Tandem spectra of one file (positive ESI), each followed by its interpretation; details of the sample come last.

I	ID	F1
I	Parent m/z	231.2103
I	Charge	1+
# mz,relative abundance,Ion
81.071,155,C6H9+
93.070,175,C7H9+
95.086,184,C7H11+
119.085,209,C9H11+
133.101,235,C10H13+ loss of C7H14
135.117,167,C10H15+ loss of C7H12
147.117,277,C11H15+ loss of C6H12
149.132,208,C11H17+ loss of C6H10
161.133,305,C12H17+ loss of C5H10
231.210,999,precursor
ID: Ion formula C17H27+; adduct and structure open. (p = 1.00). Retention 5.6 min.

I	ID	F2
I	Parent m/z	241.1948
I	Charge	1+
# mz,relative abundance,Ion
117.070,103,C9H9+
129.070,100,C10H9+
131.085,109,C10H11+
143.086,144,C11H11+ loss of C7H14
157.101,130,C12H13+ loss of C6H12
171.116,179,C13H15+ loss of C5H10
173.133,305,C13H17+ loss of C5H8
185.132,327,C14H17+ loss of C4H8
199.148,256,C15H19+ loss of C3H6
241.195,999,precursor
ID: Ion formula C18H25+; adduct and structure open. (p = 0.99). Retention 5.6 min.

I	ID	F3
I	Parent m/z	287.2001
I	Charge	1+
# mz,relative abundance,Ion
81.070,244,C6H9+
95.086,197,C7H11+
109.102,555,C8H13+
145.101,170,C11H13+
147.080,284,C10H11O+
189.127,166,C13H17O+ loss of C6H10O
241.195,188,C18H25+ loss of CH2O2
259.205,189,
269.188,201,
287.200,999,precursor
ID: Ion formula C19H27O2+; adduct and structure open. (p = 1.00). Retention 5.6 min.

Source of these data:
MS platform: Q Exactive
Method: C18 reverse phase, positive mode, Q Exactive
Run type: blank
Data set: ONR Primary - Stool and Plasma
